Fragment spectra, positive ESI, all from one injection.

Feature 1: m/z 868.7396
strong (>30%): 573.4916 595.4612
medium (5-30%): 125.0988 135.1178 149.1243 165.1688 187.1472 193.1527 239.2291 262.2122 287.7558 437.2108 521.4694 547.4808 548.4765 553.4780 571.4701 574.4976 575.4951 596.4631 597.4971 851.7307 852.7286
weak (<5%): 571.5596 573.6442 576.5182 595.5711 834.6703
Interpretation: Main product ions: 571.4701 C37H63O4+, 553.4780 C34H65O5+, 521.4694 C37H61O+, 187.1472 C14H19+. Ion formula C55H98NO6+; adduct and structure open. Confidence 1.00. Retention 9.6 min.

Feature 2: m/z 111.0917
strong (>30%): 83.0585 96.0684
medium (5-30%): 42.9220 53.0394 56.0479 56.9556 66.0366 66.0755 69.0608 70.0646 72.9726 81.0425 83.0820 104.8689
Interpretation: Ion formula C6H11N2+; adduct and structure open. Confidence 1.00. Retention 11.0 min.

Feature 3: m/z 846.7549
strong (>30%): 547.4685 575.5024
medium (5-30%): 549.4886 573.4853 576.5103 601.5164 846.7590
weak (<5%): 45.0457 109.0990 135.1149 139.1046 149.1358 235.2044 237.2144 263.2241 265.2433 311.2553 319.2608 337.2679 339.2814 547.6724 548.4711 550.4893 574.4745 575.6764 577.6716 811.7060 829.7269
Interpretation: [M+NH4]+ of TG 50:3, C53H96O6 (rule-based lipid annotation). Retention 10.2 min.

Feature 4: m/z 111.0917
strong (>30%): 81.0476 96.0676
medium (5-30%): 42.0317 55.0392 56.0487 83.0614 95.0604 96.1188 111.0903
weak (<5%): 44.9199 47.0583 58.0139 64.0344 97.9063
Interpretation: Fragments: 95.0604 C5H7N2+, 56.0487 C3H6N+. Ion formula C6H11N2+; adduct and structure open. Confidence 1.00. Retention 11.4 min.

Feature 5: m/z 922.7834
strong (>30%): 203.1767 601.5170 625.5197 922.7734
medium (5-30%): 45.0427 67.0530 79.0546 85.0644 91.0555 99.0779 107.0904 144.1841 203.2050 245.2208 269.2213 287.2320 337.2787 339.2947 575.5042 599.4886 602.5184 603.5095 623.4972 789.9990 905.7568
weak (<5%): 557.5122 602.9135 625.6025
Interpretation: [M+NH4]+ of TG 56:7, C59H100O6 (rule-based lipid annotation). Retention 10.2 min.

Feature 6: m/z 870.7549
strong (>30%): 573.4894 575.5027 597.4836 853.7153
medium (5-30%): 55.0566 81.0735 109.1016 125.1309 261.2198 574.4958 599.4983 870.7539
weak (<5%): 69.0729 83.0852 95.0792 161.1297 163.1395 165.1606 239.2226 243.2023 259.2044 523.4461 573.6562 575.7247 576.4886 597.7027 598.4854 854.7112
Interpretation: Fragments: 599.4983 C39H67O4+, 597.4836 C39H65O4+, 575.5027 C37H67O4+, 261.2198 C18H29O+. Likely formula C55H96O6 ([M+NH4]+, ion C55H100NO6+). Confidence 0.95. Retention 10.0 min.

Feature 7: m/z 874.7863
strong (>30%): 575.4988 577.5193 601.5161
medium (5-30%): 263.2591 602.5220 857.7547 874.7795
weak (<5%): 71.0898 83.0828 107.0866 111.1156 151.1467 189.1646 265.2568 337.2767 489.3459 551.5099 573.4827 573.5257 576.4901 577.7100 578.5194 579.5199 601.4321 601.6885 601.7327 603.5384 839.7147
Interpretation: triacylglycerol; TG 52:3; C55H100O6; [M+NH4]+. Retention 10.7 min.

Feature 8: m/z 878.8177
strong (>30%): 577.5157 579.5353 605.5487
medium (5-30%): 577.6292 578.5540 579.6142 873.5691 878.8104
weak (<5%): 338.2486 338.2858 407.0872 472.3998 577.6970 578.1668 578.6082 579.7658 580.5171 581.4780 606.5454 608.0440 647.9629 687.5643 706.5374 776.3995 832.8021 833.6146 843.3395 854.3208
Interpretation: triacylglycerol; TG 52:1; C55H104O6; [M+NH4]+. Sum composition; the individual chains are not resolved. Retention 11.5 min.

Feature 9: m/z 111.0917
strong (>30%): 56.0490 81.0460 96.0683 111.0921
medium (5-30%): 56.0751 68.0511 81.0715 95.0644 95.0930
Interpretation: Ion formula C6H11N2+; adduct and structure open. Likely class: Azoles. Confidence 1.00. Retention 9.4 min.

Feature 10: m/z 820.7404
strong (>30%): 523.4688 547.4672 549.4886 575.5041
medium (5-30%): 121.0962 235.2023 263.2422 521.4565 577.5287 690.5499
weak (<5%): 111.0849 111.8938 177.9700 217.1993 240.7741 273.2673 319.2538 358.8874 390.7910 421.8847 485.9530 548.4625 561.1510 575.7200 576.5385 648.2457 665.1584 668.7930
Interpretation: Level 3: TG 48:2 | C51H94O6 | [M+NH4]+. Only the total of carbons and double bonds is known. Retention 10.3 min.

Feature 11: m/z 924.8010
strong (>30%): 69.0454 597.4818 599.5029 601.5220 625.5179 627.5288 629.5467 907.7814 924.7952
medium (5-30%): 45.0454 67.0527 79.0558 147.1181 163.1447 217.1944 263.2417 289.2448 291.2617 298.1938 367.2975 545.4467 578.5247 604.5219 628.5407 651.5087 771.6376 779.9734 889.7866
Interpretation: triacylglycerol; TG 56:6; C59H102O6; [M+NH4]+. Retention 10.4 min.

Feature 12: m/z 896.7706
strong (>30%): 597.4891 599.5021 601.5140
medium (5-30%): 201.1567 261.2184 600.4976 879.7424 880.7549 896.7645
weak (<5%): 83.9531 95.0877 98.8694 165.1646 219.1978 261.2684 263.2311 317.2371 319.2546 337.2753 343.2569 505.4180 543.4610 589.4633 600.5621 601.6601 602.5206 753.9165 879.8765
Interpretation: triacylglycerol; TG 54:6; C57H98O6; [M+NH4]+. Retention 10.0 min.

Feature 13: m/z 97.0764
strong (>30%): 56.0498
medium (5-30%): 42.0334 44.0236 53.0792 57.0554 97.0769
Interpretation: Ion formula C5H9N2+; adduct and structure open. Confidence 0.98. Retention 10.1 min.

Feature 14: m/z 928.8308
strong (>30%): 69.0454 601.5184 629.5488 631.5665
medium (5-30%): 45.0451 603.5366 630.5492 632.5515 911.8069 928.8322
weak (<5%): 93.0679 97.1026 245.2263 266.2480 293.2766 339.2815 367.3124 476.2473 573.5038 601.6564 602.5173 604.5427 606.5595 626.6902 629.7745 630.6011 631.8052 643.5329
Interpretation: Fragments: 629.5488 C41H73O4+, 601.5184 C39H69O4+. [M+NH4]+ of TG 56:4, C59H106O6 (rule-based lipid annotation). Retention 11.0 min.

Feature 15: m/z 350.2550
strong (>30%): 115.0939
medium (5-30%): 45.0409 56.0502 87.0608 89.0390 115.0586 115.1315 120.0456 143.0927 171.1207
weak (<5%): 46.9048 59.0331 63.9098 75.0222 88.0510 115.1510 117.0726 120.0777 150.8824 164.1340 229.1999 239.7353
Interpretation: No annotation. Retention 9.3 min.

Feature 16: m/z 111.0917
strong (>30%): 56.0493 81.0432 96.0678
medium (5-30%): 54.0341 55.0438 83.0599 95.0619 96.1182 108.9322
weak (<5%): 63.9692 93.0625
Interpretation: Ion formula C6H11N2+; adduct and structure open. Confidence 1.00. Retention 10.3 min.

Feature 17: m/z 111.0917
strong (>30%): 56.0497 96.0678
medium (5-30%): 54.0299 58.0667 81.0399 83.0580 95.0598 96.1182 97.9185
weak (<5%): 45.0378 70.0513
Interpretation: Ion formula C6H11N2+; adduct and structure open. Confidence 1.00. Retention 9.2 min.

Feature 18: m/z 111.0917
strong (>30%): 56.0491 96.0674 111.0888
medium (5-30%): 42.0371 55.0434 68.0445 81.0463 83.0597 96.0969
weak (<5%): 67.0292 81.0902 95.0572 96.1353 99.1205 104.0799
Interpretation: Ion formula C6H11N2+; adduct and structure open. Confidence 1.00. Retention 9.7 min.

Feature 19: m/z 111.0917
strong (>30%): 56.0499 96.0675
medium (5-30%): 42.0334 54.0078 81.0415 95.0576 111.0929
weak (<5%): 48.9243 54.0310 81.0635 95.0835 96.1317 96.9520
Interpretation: Ion formula C6H11N2+; adduct and structure open. Confidence 1.00. Retention 10.1 min.

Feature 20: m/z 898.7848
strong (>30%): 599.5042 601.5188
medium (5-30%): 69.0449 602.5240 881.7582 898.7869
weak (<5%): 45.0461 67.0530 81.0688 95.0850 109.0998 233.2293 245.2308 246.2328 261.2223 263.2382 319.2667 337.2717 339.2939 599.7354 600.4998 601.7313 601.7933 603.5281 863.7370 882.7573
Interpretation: Fragments: 881.7582 C57H101O6+, 337.2717 C21H37O3+. [M+NH4]+ of TG 54:5, C57H100O6 (rule-based lipid annotation). Retention 10.2 min.

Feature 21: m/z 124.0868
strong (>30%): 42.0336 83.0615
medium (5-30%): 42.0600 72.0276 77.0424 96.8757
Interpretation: Ion formula C6H10N3+; adduct and structure open. Likely class: Organonitrogen compounds. Confidence 0.98. Retention 9.4 min.

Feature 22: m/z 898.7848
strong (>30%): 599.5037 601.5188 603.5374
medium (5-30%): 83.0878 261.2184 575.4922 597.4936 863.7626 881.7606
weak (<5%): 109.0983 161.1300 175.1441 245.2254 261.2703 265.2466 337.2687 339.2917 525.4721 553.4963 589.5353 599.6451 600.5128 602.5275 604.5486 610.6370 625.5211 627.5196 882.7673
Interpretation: Level 3: TG 54:5 | C57H100O6 | [M+NH4]+. Retention 10.4 min.

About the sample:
Organism: Mus musculus
Method: Q-TOF positive mode, MS/MS, CSH column
Title: Metabolomics Workbench ST000321 - GNPS - Effects of LGG on current drinkers gut metabolism
